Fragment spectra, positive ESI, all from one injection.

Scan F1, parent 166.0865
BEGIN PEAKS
166.085:3564 C9H12NO2+ (precursor)
162.005:385
147.108:437
142.968:343
129.023:437
121.087:426
120.081:10000 C8H10N+
120.011:385
111.011:717
84.082:551
END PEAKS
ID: Ion formula C9H12NO2+; adduct and structure open. RT = 0.6 min.
Chance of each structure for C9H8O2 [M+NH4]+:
Cinnamic acid, O=C(O)C=Cc1ccccc1 29%
something else 71%

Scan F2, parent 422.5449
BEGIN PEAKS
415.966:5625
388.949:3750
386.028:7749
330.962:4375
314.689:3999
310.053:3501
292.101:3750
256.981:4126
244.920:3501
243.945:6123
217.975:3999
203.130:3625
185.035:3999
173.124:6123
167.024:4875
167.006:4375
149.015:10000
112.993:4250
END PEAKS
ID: Not annotated. RT = 0.7 min

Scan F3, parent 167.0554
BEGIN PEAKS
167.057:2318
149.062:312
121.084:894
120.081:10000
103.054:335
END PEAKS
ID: Not annotated. RT = 0.8 min

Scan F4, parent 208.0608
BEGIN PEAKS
208.060:1666 C10H10NO4+ (precursor)
190.049:2732 C10H8NO3+
163.058:739
162.055:10000 C9H8NO2+
148.039:407 C8H6NO2+
144.048:413
134.060:378
116.052:654
END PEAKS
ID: Ion C10H10NO4+, likely [M+H]+ of C10H9NO4; structure open. RT = 2.1 min.
Chance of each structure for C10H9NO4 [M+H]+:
2-(6-hydroxy-2-oxo-1,3-dihydroindol-3-yl)acetic acid, O=C(O)CC1C(=O)Nc2cc(O)ccc21 8%
2-(7-hydroxy-2-oxo-1,3-dihydroindol-3-yl)acetic acid, O=C(O)CC1C(=O)Nc2c(O)cccc21 7%
2-(5-hydroxy-2-oxo-1,3-dihydroindol-3-yl)acetic acid, O=C(O)CC1C(=O)Nc2ccc(O)cc21 (in silico) 5%
something else 80%

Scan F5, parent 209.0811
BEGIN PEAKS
209.080:2761 C11H13O4+ (precursor)
201.031:603
191.076:1024
173.224:640
171.041:786
162.091:622
162.056:896
149.060:10000 C9H9O2+
148.047:731
146.059:1078
133.052:512
133.035:530
131.049:3018 C9H7O+
123.046:1353
123.015:731
117.021:768
104.042:622
77.039:676 C6H5+
END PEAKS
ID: Ion formula C11H13O4+; adduct and structure open. RT = 2.5 min

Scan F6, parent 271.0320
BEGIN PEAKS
271.032:5649 C9H11N4O2S2+ (precursor)
157.015:774
156.011:10000 C6H6NO2S+ (*S(=O)(=O)c1ccc(N)cc1)
116.028:643 C3H6N3S+
108.044:1553 C6H6NO+
92.050:1654 C6H6N+ (*c1ccc(N)cc1)
END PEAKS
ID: Putatively sulfamethizole (C9H10N4O2S2, [M+H]+): Cc1nnc(NS(=O)(=O)c2ccc(N)cc2)s1. Class: Benzenoids > Benzene and substituted derivatives. RT = 2.5 min

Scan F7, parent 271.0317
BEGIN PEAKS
271.032:4651 C9H11N4O2S2+ (precursor)
157.014:750
156.011:10000 C6H6NO2S+ (*S(=O)(=O)c1ccc(N)cc1)
116.029:382
108.044:1482 C6H6NO+
92.049:1313 C6H6N+ (*c1ccc(N)cc1)
END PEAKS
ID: Level 2: sulfamethizole | C9H10N4O2S2 | [M+H]+ | Cc1nnc(NS(=O)(=O)c2ccc(N)cc2)s1 Regioisomers cannot be ruled out by MS2. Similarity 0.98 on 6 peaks. RT = 2.5 min

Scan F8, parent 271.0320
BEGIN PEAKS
271.032:4368 C9H11N4O2S2+ (precursor)
157.014:681
156.012:10000 C6H6NO2S+
116.027:529 C3H6N3S+
108.045:1638 C6H6NO+
92.050:1318 C6H6N+
END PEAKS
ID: Ion formula C9H11N4O2S2+; adduct and structure open. RT = 2.6 min

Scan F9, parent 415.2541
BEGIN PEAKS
415.253:8975 C18H39O10+ (precursor)
371.227:742 C16H35O9+
327.201:622 C14H31O8+ (*OCCOCCOCCOCCOCCOCCOCCO)
265.164:436 C12H25O6+ (*CCOCCOCCOCCOCCOCCO)
239.148:307 C10H23O6+ (*OCCOCCOCCOCCOCCO)
221.138:1562 C10H21O5+ (*CCOCCOCCOCCOCCO)
178.115:401
177.112:5410 C8H17O4+ (*CCOCCOCCOCCO)
134.090:619
133.086:10000
90.064:426
89.060:8223 C4H9O2+ (*CCOCCO)
87.044:404 C4H7O2+
END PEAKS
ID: [M+H]+ of Nonaethylene glycol (C18H38O10); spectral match. O(CCOCCO)CCOCCOCCOCCOCCOCCOCCO A positional isomer or stereoisomer could give the same spectrum. Compound class: Organic oxygen compounds / Organooxygen compounds. RT = 2.6 min

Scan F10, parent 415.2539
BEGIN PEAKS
415.254:9756 C18H39O10+ (precursor)
371.227:819 C16H35O9+
327.201:689 C14H31O8+ (*OCCOCCOCCOCCOCCOCCOCCO)
283.175:436 C12H27O7+ (*OCCOCCOCCOCCOCCOCCO)
265.165:571 C12H25O6+ (*CCOCCOCCOCCOCCOCCO)
221.138:1487 C10H21O5+ (*CCOCCOCCOCCOCCO)
178.115:444
177.112:5464 C8H17O4+ (*CCOCCOCCOCCO)
134.090:471
133.086:10000
89.060:7632 C4H9O2+ (*CCOCCO)
87.044:312 C4H7O2+
END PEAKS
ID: Level 2: Nonaethylene glycol | C18H38O10 | [M+H]+ | OCCOCCOCCOCCOCCOCCOCCOCCOCCO. Compound class: Organic oxygen compounds / Organooxygen compounds. RT = 2.6 min

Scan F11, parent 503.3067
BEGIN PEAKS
503.307:9458 C22H47O12+ (precursor)
459.280:800 C20H43O11+
415.255:529
371.226:439
353.217:366
309.190:508
283.176:417 C12H27O7+ (*OCCOCCOCCOCCOCCOCCO)
265.164:968 C12H25O6+ (*CCOCCOCCOCCOCCOCCO)
221.138:1860 C10H21O5+ (*CCOCCOCCOCCOCCO)
178.116:543
177.112:6187 C8H17O4+ (*CCOCCOCCOCCO)
175.096:494 C8H15O4+
134.089:772
133.086:10000
131.071:501 C6H11O3+
90.064:372
89.060:7612 C4H9O2+ (*CCOCCO)
87.044:522 C4H7O2+
END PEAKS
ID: undecaethylene glycol, C22H46O12, [M+H]+, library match (level 2). SMILES OCCOCCOCCOCCOCCOCCOCCOCCOCCOCCOCCO. (Organooxygen compounds). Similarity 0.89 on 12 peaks. RT = 2.8 min

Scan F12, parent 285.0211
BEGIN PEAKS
285.020:4468 C10H10ClN4O2S+ (precursor)
157.011:422
156.011:10000 C6H6NO2S+
130.018:492
120.056:305
108.044:2035 C6H6NO+
92.050:1699 C6H6N+
END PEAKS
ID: [M+H]+ of Sulfachloropyridazine (C10H9ClN4O2S); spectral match. Nc1ccc(S(=O)(=O)Nc2ccc(Cl)nn2)cc1 Could also be Sulfaclozine (Nc1ccc(S(=O)(=O)Nc2cncc(Cl)n2)cc1). (Benzenoids > Benzene and substituted derivatives). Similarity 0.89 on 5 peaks. RT = 2.8 min

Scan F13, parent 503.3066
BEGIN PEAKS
503.306:9395 C22H47O12+ (precursor)
459.279:691
415.254:489
371.228:375
353.218:341
327.201:346 C14H31O8+ (*OCCOCCOCCOCCOCCOCCOCCO)
309.191:609
283.175:402 C12H27O7+ (*OCCOCCOCCOCCOCCOCCO)
265.164:951 C12H25O6+ (*CCOCCOCCOCCOCCOCCO)
221.139:2107 C10H21O5+ (*CCOCCOCCOCCOCCO)
178.116:476
177.112:6035 C8H17O4+ (*CCOCCOCCOCCO)
175.096:406 C8H15O4+
134.089:752
133.086:10000
131.070:498 C6H11O3+
89.060:7183 C4H9O2+ (*CCOCCO)
87.044:480 C4H7O2+
END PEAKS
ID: [M+H]+, C22H46O12, OCCOCCOCCOCCOCCOCCOCCOCCOCCOCCOCCO, undecaethylene glycol [level 2]. Class: Organic oxygen compounds / Organooxygen compounds. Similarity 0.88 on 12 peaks. RT = 2.8 min

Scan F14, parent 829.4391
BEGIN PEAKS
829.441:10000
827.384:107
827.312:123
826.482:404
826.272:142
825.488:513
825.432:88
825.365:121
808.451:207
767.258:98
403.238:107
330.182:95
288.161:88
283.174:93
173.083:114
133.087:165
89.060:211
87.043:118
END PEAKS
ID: No annotation. RT = 3.2 min

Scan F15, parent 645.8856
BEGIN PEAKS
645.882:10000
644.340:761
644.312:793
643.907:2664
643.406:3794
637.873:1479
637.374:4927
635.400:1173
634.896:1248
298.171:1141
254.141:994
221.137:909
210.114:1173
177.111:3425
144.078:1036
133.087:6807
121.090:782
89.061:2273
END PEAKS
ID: Unassigned. RT = 3.7 min

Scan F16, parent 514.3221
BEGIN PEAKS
514.322:2461 C23H48NO11+ (precursor)
512.269:340
498.299:363
497.293:1786
480.296:633
479.287:2211 C23H43O10+
347.208:498
304.177:318
303.179:923
259.156:1069 C16H21NO2+•
216.132:1389
215.128:10000 C11H19O4+
197.123:399
189.114:309
177.114:352
166.092:321
133.087:619
89.060:1044 C4H9O2+
END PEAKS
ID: Ion C23H48NO11+, likely [M+NH4]+ of C23H44O11; structure open. RT = 3.8 min.
Chance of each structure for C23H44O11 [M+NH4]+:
O=C(O)CCCCCCCC(=O)OCCOCCOCCOCCOCCOCCOCCO (in silico) 20%
something else 80%

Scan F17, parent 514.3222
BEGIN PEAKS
514.322:2703 C23H48NO11+ (precursor)
498.301:748
497.294:2976
480.292:628
479.285:2278 C23H43O10+
303.176:1100
259.155:678 C13H23O5+
254.149:598
221.138:970 C10H21O5+
216.131:954
215.128:10000 C11H19O4+
188.105:798
177.113:2357 C8H17O4+
155.100:1243
144.078:1223
133.086:3438
124.080:671
89.060:4219 C4H9O2+
END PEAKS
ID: Ion C23H48NO11+, likely [M+NH4]+ of C23H44O11; structure open. RT = 3.8 min.
Chance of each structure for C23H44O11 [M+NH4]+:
O=C(O)CCCCCCCC(=O)OCCOCCOCCOCCOCCOCCOCCO (in silico) 20%
something else 80%

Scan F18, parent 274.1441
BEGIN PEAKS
274.144:10000 C16H20NO3+ (precursor)
190.059:608
189.055:5039 C11H9O3+
171.045:630 C11H7O2+
161.060:883 C10H9O2+
152.106:712 C9H14NO+
151.099:358
147.043:597 C9H7O2+
143.051:355
133.065:549 C9H9O+
123.044:961 C7H7O2+
119.049:200
115.054:654 C9H7+
112.075:243 C6H10NO+
86.096:361 C5H12N+
END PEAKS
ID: Ion formula C16H20NO3+; adduct and structure open. RT = 3.9 min

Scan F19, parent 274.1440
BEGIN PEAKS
274.144:10000 C16H20NO3+ (precursor)
190.058:481
189.055:3787 C11H9O3+
171.046:500
161.060:581 C10H9O2+
152.107:379 C9H14NO+
151.100:127
147.045:552 C9H7O2+
143.049:386 C10H7O+
133.064:309 C9H9O+
123.044:510 C7H7O2+
115.054:564 C9H7+
112.076:228 C6H10NO+
86.097:269 C5H12N+
END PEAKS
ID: Ion formula C16H20NO3+; adduct and structure open. RT = 3.9 min

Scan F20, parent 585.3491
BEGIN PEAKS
585.355:1041 C27H53O13+ (precursor)
568.339:669
567.337:2456 C27H51O12+
464.216:423
348.214:461
347.208:1097
346.190:322
343.166:533
304.183:529
303.182:1266
259.154:881 C13H23O5+
241.142:479
216.132:1135
215.128:10000 C11H19O4+
177.112:610 C8H17O4+
133.085:1139
125.097:529 C8H13O+
89.060:1562 C4H9O2+
END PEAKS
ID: Ion C27H53O13+, likely [M+H]+ of C27H52O13; structure open. RT = 3.9 min.
Chance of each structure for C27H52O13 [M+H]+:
O=C(O)CCCCCCCC(=O)OCCOCCOCCOCCOCCOCCOCCOCCOCCO (in silico) 17%
O=C(CCCCCCCC(=O)OCCOCCOCCOCCOCCO)OCCOCCOCCOCCO (in silico) 4%
something else 79%

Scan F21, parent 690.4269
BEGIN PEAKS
690.427:10000 C31H64NO15+ (precursor)
674.401:392
673.400:1383 C31H61O15+
656.385:216
655.389:981 C31H59O14+
347.204:334
303.182:841
259.154:863 C13H23O5+
246.980:345
221.137:302
216.131:1293
215.128:6265 C11H19O4+
177.112:209
151.113:188
133.087:682
125.097:302 C8H13O+
89.061:617 C4H9O2+
END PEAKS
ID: Ion C31H64NO15+, likely [M+NH4]+ of C31H60O15; structure open. RT = 4.0 min.
Chance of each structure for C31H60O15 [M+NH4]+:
O=C(O)CCCCCCCC(=O)OCCOCCOCCOCCOCCOCCOCCOCCOCCOCCOCCO (in silico) 19%
something else 81%

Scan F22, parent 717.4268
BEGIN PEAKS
717.434:2006 C33H65O16+ (precursor)
700.412:1713
699.420:2457
523.308:737
391.231:684
348.217:378
347.205:737
304.178:525
303.180:1195 C15H27O6+
259.153:2058
241.142:518
216.132:863
215.127:10000 C11H19O4+
197.115:770
177.111:498
133.087:989
97.102:398
89.060:2112 C4H9O2+
END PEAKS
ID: Ion C33H65O16+, likely [M+H]+ of C33H64O16; structure open. RT = 4.0 min.
Chance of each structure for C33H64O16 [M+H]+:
O=C(O)CCCCCCCC(=O)OCCOCCOCCOCCOCCOCCOCCOCCOCCOCCOCCOCCO (in silico) 21%
something else 79%

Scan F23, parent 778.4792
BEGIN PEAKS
778.479:10000 C35H72NO17+ (precursor)
776.401:234
762.456:365
761.460:573
743.445:405 C35H67O16+
391.235:309
347.208:237
304.182:399
303.179:1113
285.166:212
259.152:916
241.143:380 C13H21O4+
216.129:688
215.129:6606 C11H19O4+
177.112:592 C8H17O4+
133.087:1097
125.095:268
89.060:620 C4H9O2+
END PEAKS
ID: Ion C35H72NO17+, likely [M+NH4]+ of C35H68O17; structure open. RT = 4.0 min.
Chance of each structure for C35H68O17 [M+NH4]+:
O=C(O)CCCCCCCC(=O)OCCOCCOCCOCCOCCOCCOCCOCCOCCOCCOCCOCCOCCO (in silico) 22%
something else 78%

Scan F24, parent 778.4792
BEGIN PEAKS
778.479:10000 C35H72NO17+ (precursor)
762.481:309
761.459:1129
743.445:291 C35H67O16+
391.235:428
357.112:243
347.206:386 C17H31O7+
303.181:634 C15H27O6+
259.153:1281
216.132:705
215.128:6968 C11H19O4+
205.147:271
197.119:271
133.084:952
125.096:233
117.092:233
115.078:248
89.059:362 C4H9O2+
END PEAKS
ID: Ion C35H72NO17+, likely [M+NH4]+ of C35H68O17; structure open. RT = 4.1 min.
Chance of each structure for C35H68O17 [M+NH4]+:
O=C(O)CCCCCCCC(=O)OCCOCCOCCOCCOCCOCCOCCOCCOCCOCCOCCOCCOCCO (in silico) 20%
something else 80%

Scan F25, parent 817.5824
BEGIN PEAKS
817.586:626 C48H81O10+ (precursor)
799.571:398
392.288:388
391.285:1383 C24H39O4+
374.278:1235
373.274:5679 C24H37O3+
357.272:436
356.267:2500
355.264:10000 C24H35O2+
337.253:824 C24H33O+
215.127:390
213.164:388
END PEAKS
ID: Ion formula C48H81O10+; adduct and structure open. Likely class: Steroids and steroid derivatives. RT = 4.1 min.
Chance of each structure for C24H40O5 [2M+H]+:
cholic acid, CC(CCC(=O)O)C1CCC2C3C(O)CC4CC(O)CCC4(C)C3CC(O)C12C 30%
something else 70%

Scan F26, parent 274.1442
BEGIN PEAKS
274.144:10000 C16H20NO3+ (precursor)
190.059:390
189.055:3813 C11H9O3+
171.045:306
161.060:763 C10H9O2+
153.111:160
152.109:297
151.097:159
147.044:646 C9H7O2+
143.049:319 C10H7O+
133.066:409 C9H9O+
123.045:714 C7H7O2+
115.054:561 C9H7+
112.076:269 C6H10NO+
86.097:378 C5H12N+
END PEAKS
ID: Ion formula C16H20NO3+; adduct and structure open. RT = 4.1 min

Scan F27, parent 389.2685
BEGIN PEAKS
389.267:10000 C24H37O4+ (precursor)
387.181:1046
372.265:2042
371.259:8936 C24H35O3+
354.249:1732
353.248:6636 C24H33O2+
335.238:3318 C24H31O+
311.197:1144
243.176:1503
227.177:1013
227.143:1683 C16H19O+
211.145:1356
171.119:964
161.096:948 C11H13O+
159.118:1307
157.103:1307
105.070:898 C8H9+
93.069:1389 C7H9+
END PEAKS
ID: Ion formula C24H37O4+; adduct and structure open. Likely class: Steroids and steroid derivatives. RT = 4.1 min.
Chance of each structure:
3,12-Diketocholanic acid, CC(CCC(=O)O)C1CCC2C3CCC4CC(=O)CCC4(C)C3CC(=O)C12C as [M+H]+ 10%
CC(CCC(=O)O)C1CC(=O)C2=C3CCC4CC(O)CCC4(C)C3CCC21C as [M+H]+ 7%
3,6-Diketocholanic acid, CC(CCC(=O)O)C1CCC2C3CC(=O)C4CC(=O)CCC4(C)C3CCC12C as [M+H]+ 4%
CC(CCC(=O)O)C1CCC2C3C(O)C(O)C4CC(O)CCC4(C)C3CC(O)C12C as [M+H-2H2O]+ 4%
something else 75%

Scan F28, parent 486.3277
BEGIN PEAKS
486.325:2334 C22H48NO10+ (precursor)
470.305:598
469.300:1934 C22H45O10+
177.114:415
144.110:795
143.107:10000 C8H15O2+
133.085:403
89.060:774 C4H9O2+
END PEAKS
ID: Ion C22H48NO10+, likely [M+NH4]+ of C22H44O10; structure open. RT = 4.3 min.
Chance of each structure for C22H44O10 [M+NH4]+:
CCCCCC(=O)OCCOCCOCCOCCOCCOCCOCCOCCO 45%
something else 55%

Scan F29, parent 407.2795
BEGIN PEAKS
407.282:1726 C24H39O5+ (precursor)
390.274:1003
389.268:3726 C24H37O4+
372.262:837
371.257:3740 C24H35O3+
354.253:1724
353.247:10000 C24H33O2+
336.239:623
335.236:1080 C24H31O+
307.241:2401 C23H31+
243.137:2052
231.175:850 C16H23O+
227.144:641
213.163:1487
197.132:656 C15H17+
191.107:610 C12H15O2+
171.117:671 C13H15+
145.101:662 C11H13+
END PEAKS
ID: [M+H]+ of C24H38O5. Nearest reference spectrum 3-alpha-7-beta-12-keto, CC(CCC(=O)O)C1CCC2C3C(O)CC4CC(O)CCC4(C)C3CC(=O)C12C; the fit is partial, so an isomer is as likely. RT = 4.4 min

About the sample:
Species: Homo sapiens
Instrument: maXis
Study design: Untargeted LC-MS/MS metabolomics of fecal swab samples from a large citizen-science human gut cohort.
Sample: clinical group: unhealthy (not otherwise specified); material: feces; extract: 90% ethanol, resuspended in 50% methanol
Project: AmericanGut3K dataset
Tags: Fecal
MassIVE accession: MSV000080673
